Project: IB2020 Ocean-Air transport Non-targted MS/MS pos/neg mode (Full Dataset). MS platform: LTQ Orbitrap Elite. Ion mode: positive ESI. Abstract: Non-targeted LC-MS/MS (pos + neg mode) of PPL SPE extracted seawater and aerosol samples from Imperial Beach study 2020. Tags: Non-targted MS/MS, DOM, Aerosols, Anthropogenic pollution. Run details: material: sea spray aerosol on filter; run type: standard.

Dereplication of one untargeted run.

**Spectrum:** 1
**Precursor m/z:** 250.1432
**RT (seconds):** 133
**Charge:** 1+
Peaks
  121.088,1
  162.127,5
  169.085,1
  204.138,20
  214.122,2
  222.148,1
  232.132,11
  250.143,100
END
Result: Composition C14H20NO3+; not identified further. Estimated probability 1.00.
Peak assignments: 250.143 C14H20NO3+ precursor; 232.132 C14H18NO2+ (H2O lost); 222.148 C13H20NO2+ (CO lost); 214.122 C14H16NO+ (2 H2O lost); 204.138 C13H18NO+ (CH2O2 lost); 162.127 C11H16N+ (C3H4O3 lost)

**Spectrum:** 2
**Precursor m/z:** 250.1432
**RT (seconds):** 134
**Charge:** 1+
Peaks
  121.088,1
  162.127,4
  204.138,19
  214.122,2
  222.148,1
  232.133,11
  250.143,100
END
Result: Composition C14H20NO3+; not identified further. Estimated probability 1.00.
Peak assignments: 250.143 C14H20NO3+ precursor; 232.133 C14H18NO2+ (H2O lost); 222.148 C13H20NO2+ (CO lost); 214.122 C14H16NO+ (2 H2O lost); 204.138 C13H18NO+ (CH2O2 lost); 162.127 C11H16N+ (C3H4O3 lost)

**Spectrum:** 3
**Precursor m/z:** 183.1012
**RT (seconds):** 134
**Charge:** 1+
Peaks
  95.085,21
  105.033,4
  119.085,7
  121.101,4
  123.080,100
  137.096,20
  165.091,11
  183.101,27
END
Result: Likely formula C10H14O3 ([M+H]+, ion C10H15O3+). Estimated probability 0.87.
Peak assignments: 183.101 C10H15O3+ precursor; 165.091 C10H13O2+ (H2O lost); 137.096 C9H13O+ (CH2O2 lost); 119.085 C9H11+ (CH2O2 + H2O lost); 95.085 C7H11+ (C3H4O3 lost)

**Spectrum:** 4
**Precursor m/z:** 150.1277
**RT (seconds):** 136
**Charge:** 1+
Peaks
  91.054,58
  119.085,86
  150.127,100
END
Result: Composition C10H16N+; not identified further. Likely class: Benzene and substituted derivatives. Estimated probability 1.00.
Peak assignments: 150.127 C10H16N+ precursor; 119.085 C9H11+ (CH5N lost); 91.054 C7H7+ (C3H9N lost)

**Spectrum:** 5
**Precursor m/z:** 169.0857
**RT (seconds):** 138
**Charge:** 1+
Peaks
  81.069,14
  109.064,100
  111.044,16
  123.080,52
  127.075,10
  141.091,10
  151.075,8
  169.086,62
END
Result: Likely formula C9H12O3 ([M+H]+, ion C9H13O3+). Estimated probability 0.82.
Peak assignments: 169.086 C9H13O3+ precursor; 151.075 C9H11O2+ (H2O lost); 141.091 C8H13O2+ (CO lost); 127.075 C7H11O2+ (C2H2O lost); 111.044 C6H7O2+ (C3H6O lost); 109.064 C7H9O+ (C2H4O2 lost); 81.069 C6H9+ (C3H4O3 lost)
Ranked candidates for C9H12O3 [M+H]+: 3-methyl-2-(3-oxobutyl)-2H-furan-5-one, CC(=O)CCC1OC(=O)C=C1C, p=0.20; 3,5-dimethyl-5-(2-oxopropyl)furan-2-one, CC(=O)CC1(C)C=C(C)C(=O)O1, p=0.14; CC(=O)CCC1=C(C)COC1=O (in silico), p=0.05; something else, p=0.61

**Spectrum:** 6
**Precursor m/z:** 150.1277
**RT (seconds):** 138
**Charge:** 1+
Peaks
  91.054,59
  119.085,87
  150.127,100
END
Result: Composition C10H16N+; not identified further. Estimated probability 1.00.
Peak assignments: 150.127 C10H16N+ precursor; 119.085 C9H11+ (CH5N lost); 91.054 C7H7+ (C3H9N lost)

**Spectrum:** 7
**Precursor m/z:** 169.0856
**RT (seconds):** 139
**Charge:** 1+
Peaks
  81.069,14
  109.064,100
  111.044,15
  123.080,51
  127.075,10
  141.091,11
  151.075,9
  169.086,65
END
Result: Likely formula C9H12O3 ([M+H]+, ion C9H13O3+). Estimated probability 0.82.
Peak assignments: 169.086 C9H13O3+ precursor; 151.075 C9H11O2+ (H2O lost); 141.091 C8H13O2+ (CO lost); 127.075 C7H11O2+ (C2H2O lost); 111.044 C6H7O2+ (C3H6O lost); 109.064 C7H9O+ (C2H4O2 lost); 81.069 C6H9+ (C3H4O3 lost)
Ranked candidates for C9H12O3 [M+H]+: 3-methyl-2-(3-oxobutyl)-2H-furan-5-one, CC(=O)CCC1OC(=O)C=C1C, p=0.20; 3,5-dimethyl-5-(2-oxopropyl)furan-2-one, CC(=O)CC1(C)C=C(C)C(=O)O1, p=0.14; CC(=O)CCC1=C(C)COC1=O (in silico), p=0.05; something else, p=0.61

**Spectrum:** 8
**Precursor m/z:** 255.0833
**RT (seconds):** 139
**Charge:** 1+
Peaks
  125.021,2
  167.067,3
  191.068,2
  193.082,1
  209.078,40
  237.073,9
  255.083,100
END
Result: Likely formula C10H16O6 ([M+Na]+, ion C10H16NaO6+). Estimated probability 0.90.
Peak assignments: 255.083 C10H16NaO6+ precursor; 237.073 C10H14NaO5+ (H2O lost); 209.078 C9H14NaO4+ (CH2O2 lost); 191.068 C9H12NaO3+ (CH2O2 + H2O lost); 167.067 C7H12NaO3+ (C3H4O3 lost); 125.021 C4H6NaO3+ (C6H10O3 lost)

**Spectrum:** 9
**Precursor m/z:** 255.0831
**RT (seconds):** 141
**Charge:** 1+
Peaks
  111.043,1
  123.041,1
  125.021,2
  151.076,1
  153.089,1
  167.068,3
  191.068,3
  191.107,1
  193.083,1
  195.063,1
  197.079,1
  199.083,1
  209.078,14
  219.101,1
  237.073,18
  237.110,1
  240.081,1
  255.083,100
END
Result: Likely formula C10H16O6 ([M+Na]+, ion C10H16NaO6+). Estimated probability 0.90.
Peak assignments: 255.083 C10H16NaO6+ precursor; 237.073 C10H14NaO5+ (H2O lost); 209.078 C9H14NaO4+ (CH2O2 lost); 195.063 C8H12NaO4+ (C2H4O2 lost); 193.083 C9H14NaO3+ (CH2O3 lost); 191.068 C9H12NaO3+ (CH2O2 + H2O lost); 167.068 C7H12NaO3+ (C3H4O3 lost); 153.089 C7H14NaO2+ (C3H2O4 lost); 125.021 C4H6NaO3+ (C6H10O3 lost)

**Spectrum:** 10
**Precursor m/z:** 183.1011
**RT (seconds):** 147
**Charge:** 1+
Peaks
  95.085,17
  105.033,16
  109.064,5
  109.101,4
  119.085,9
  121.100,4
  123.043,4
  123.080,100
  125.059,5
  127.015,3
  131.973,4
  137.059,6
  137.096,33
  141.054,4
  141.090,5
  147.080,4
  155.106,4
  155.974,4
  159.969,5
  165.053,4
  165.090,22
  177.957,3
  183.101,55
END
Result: Likely formula C10H14O3 ([M+H]+, ion C10H15O3+). Estimated probability 0.72.
Peak assignments: 183.101 C10H15O3+ precursor; 165.090 C10H13O2+ (H2O lost); 147.080 C10H11O+ (2 H2O lost); 141.090 C8H13O2+ (C2H2O lost); 141.054 C7H9O3+ (C3H6 lost); 137.096 C9H13O+ (CH2O2 lost); 137.059 C8H9O2+ (C2H6O lost); 125.059 C7H9O2+ (C3H6O lost); 119.085 C9H11+ (CH2O2 + H2O lost); 109.064 C7H9O+ (C3H6O2 lost); 105.033 C7H5O+ (C3H10O2 lost); 95.085 C7H11+ (C3H4O3 lost)

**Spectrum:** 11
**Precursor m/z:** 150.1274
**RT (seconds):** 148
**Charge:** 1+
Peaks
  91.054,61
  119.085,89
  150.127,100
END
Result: Composition C10H16N+; not identified further. Likely class: Benzene and substituted derivatives. Estimated probability 1.00.
Peak assignments: 150.127 C10H16N+ precursor; 119.085 C9H11+ (CH5N lost); 91.054 C7H7+ (C3H9N lost)

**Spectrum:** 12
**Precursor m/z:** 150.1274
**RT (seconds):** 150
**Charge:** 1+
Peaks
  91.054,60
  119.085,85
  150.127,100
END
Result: Composition C10H16N+; not identified further. Likely class: Benzene and substituted derivatives. Estimated probability 1.00.
Peak assignments: 150.127 C10H16N+ precursor; 119.085 C9H11+ (CH5N lost); 91.054 C7H7+ (C3H9N lost)

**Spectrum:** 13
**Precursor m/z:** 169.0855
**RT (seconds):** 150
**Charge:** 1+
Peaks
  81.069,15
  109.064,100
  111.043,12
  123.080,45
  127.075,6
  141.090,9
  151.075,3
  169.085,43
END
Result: Composition C9H13O3+; not identified further. Estimated probability 1.00.
Peak assignments: 169.085 C9H13O3+ precursor; 141.090 C8H13O2+ (CO lost); 127.075 C7H11O2+ (C2H2O lost); 111.043 C6H7O2+ (C3H6O lost); 109.064 C7H9O+ (C2H4O2 lost); 81.069 C6H9+ (C3H4O3 lost)

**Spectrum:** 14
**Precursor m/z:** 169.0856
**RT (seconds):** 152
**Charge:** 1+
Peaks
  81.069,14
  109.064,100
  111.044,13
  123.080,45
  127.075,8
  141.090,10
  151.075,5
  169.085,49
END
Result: Composition C9H13O3+; not identified further. Estimated probability 1.00.
Peak assignments: 169.085 C9H13O3+ precursor; 151.075 C9H11O2+ (H2O lost); 141.090 C8H13O2+ (CO lost); 127.075 C7H11O2+ (C2H2O lost); 111.044 C6H7O2+ (C3H6O lost); 109.064 C7H9O+ (C2H4O2 lost); 81.069 C6H9+ (C3H4O3 lost)

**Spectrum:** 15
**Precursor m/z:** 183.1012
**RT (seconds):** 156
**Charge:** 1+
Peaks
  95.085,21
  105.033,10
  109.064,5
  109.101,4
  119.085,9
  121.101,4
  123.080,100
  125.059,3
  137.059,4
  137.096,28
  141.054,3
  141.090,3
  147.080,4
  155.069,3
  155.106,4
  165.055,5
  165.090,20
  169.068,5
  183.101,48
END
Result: Composition C10H15O3+; not identified further. Estimated probability 1.00.
Peak assignments: 183.101 C10H15O3+ precursor; 165.090 C10H13O2+ (H2O lost); 155.106 C9H15O2+ (CO lost); 137.096 C9H13O+ (CH2O2 lost); 121.101 C9H13+ (CH2O3 lost); 119.085 C9H11+ (CH2O2 + H2O lost); 109.064 C7H9O+ (C3H6O2 lost); 105.033 C7H5O+ (C3H10O2 lost); 95.085 C7H11+ (C3H4O3 lost)

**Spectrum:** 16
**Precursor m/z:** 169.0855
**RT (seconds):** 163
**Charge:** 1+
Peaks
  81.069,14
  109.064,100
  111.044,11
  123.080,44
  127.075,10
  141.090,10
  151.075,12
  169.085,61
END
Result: Likely formula C9H12O3 ([M+H]+, ion C9H13O3+). Estimated probability 0.85.
Peak assignments: 169.085 C9H13O3+ precursor; 151.075 C9H11O2+ (H2O lost); 141.090 C8H13O2+ (CO lost); 127.075 C7H11O2+ (C2H2O lost); 111.044 C6H7O2+ (C3H6O lost); 109.064 C7H9O+ (C2H4O2 lost); 81.069 C6H9+ (C3H4O3 lost)
Ranked candidates for C9H12O3 [M+H]+: 3-methyl-2-(3-oxobutyl)-2H-furan-5-one, CC(=O)CCC1OC(=O)C=C1C, p=0.07; 3,5-dimethyl-5-(2-oxopropyl)furan-2-one, CC(=O)CC1(C)C=C(C)C(=O)O1, p=0.04; 8-oxaspiro[4.5]decane-7,9-dione, O=C1CC2(CCCC2)CC(=O)O1, p=0.03; something else, p=0.86

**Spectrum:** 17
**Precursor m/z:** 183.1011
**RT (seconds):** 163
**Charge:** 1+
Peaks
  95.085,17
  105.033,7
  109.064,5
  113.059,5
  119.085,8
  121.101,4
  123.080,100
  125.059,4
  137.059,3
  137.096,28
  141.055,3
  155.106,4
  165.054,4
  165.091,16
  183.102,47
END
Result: Likely formula C10H14O3 ([M+H]+, ion C10H15O3+). Estimated probability 0.72.
Peak assignments: 183.102 C10H15O3+ precursor; 165.091 C10H13O2+ (H2O lost); 155.106 C9H15O2+ (CO lost); 137.096 C9H13O+ (CH2O2 lost); 125.059 C7H9O2+ (C3H6O lost); 119.085 C9H11+ (CH2O2 + H2O lost); 113.059 C6H9O2+ (C4H6O lost); 109.064 C7H9O+ (C3H6O2 lost); 105.033 C7H5O+ (C3H10O2 lost); 95.085 C7H11+ (C3H4O3 lost)

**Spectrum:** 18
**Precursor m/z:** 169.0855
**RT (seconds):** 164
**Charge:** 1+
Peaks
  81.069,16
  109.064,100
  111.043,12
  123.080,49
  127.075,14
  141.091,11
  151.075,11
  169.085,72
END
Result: Likely formula C9H12O3 ([M+H]+, ion C9H13O3+). Estimated probability 0.85.
Peak assignments: 169.085 C9H13O3+ precursor; 151.075 C9H11O2+ (H2O lost); 141.091 C8H13O2+ (CO lost); 127.075 C7H11O2+ (C2H2O lost); 111.043 C6H7O2+ (C3H6O lost); 109.064 C7H9O+ (C2H4O2 lost); 81.069 C6H9+ (C3H4O3 lost)
Ranked candidates for C9H12O3 [M+H]+: 3-methyl-2-(3-oxobutyl)-2H-furan-5-one, CC(=O)CCC1OC(=O)C=C1C, p=0.07; 3,5-dimethyl-5-(2-oxopropyl)furan-2-one, CC(=O)CC1(C)C=C(C)C(=O)O1, p=0.04; 8-oxaspiro[4.5]decane-7,9-dione, O=C1CC2(CCCC2)CC(=O)O1, p=0.03; something else, p=0.86

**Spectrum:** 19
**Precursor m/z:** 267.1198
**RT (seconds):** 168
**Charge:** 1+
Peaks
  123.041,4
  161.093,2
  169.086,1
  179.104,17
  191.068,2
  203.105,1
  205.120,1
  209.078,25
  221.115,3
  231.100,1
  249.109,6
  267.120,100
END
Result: Likely formula C12H20O5 ([M+Na]+, ion C12H20NaO5+). Estimated probability 0.91.
Peak assignments: 267.120 C12H20NaO5+ precursor; 249.109 C12H18NaO4+ (H2O lost); 221.115 C11H18NaO3+ (CH2O2 lost); 209.078 C9H14NaO4+ (C3H6O lost); 203.105 C11H16NaO2+ (CH2O2 + H2O lost); 191.068 C9H12NaO3+ (C3H8O2 lost); 179.104 C9H16NaO2+ (C3H4O3 lost); 161.093 C9H14NaO+ (C3H6O4 lost)

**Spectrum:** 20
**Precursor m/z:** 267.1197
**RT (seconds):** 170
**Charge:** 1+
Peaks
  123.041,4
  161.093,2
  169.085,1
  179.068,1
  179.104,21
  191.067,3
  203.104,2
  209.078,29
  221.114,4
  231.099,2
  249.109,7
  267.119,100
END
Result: Likely formula C12H20O5 ([M+Na]+, ion C12H20NaO5+). Estimated probability 0.90.
Peak assignments: 267.119 C12H20NaO5+ precursor; 249.109 C12H18NaO4+ (H2O lost); 221.114 C11H18NaO3+ (CH2O2 lost); 209.078 C9H14NaO4+ (C3H6O lost); 203.104 C11H16NaO2+ (CH2O2 + H2O lost); 191.067 C9H12NaO3+ (C3H8O2 lost); 179.104 C9H16NaO2+ (C3H4O3 lost); 169.085 C9H13O3+ (C3H7NaO2 lost); 161.093 C9H14NaO+ (C3H6O4 lost)

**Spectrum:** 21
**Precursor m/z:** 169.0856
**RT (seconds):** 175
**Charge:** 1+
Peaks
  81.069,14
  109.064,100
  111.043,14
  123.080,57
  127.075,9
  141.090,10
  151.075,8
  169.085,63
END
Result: Composition C9H13O3+; not identified further. Estimated probability 1.00.
Peak assignments: 169.085 C9H13O3+ precursor; 151.075 C9H11O2+ (H2O lost); 141.090 C8H13O2+ (CO lost); 127.075 C7H11O2+ (C2H2O lost); 111.043 C6H7O2+ (C3H6O lost); 109.064 C7H9O+ (C2H4O2 lost); 81.069 C6H9+ (C3H4O3 lost)

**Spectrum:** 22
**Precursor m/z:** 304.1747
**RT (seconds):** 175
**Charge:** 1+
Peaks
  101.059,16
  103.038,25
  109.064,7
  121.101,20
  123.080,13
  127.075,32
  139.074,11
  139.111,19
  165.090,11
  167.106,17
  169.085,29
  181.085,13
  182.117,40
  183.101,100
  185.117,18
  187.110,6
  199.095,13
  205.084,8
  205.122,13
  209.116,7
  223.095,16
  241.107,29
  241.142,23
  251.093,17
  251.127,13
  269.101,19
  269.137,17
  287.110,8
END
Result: Composition C14H26NO6+; not identified further. Estimated probability 0.98.
Peak assignments: 269.137 C14H21O5+ (H2O + NH3 lost); 251.127 C14H19O4+ (2 H2O + NH3 lost); 241.142 C13H21O4+ (CH5NO2 lost); 241.107 C12H17O5+ (C2H9NO lost); 223.095 C12H15O4+ (C2H11NO2 lost); 209.116 C12H17O3+ (C2H9NO3 lost); 205.122 C13H17O2+ (CH9NO4 lost); 205.084 C12H13O3+ (C2H13NO3 lost); 199.095 C10H15O4+ (C4H11NO2 lost); 187.110 C13H15O+ (CH11NO5 lost); 185.117 C10H17O3+ (C4H9NO3 lost); 183.101 C10H15O3+ (C4H11NO3 lost); 182.117 C10H16NO2+ (C4H10O4 lost); 169.085 C9H13O3+ (C5H13NO3 lost); 167.106 C10H15O2+ (C4H11NO4 lost); 165.090 C10H13O2+ (C4H13NO4 lost); 139.111 C9H15O+ (C5H11NO5 lost); 139.074 C8H11O2+ (C6H15NO4 lost); 127.075 C7H11O2+ (C7H15NO4 lost); 121.101 C9H13+ (C5H13NO6 lost); 109.064 C7H9O+ (C7H17NO5 lost); 103.038 C4H7O3+; 101.059 C5H9O2+
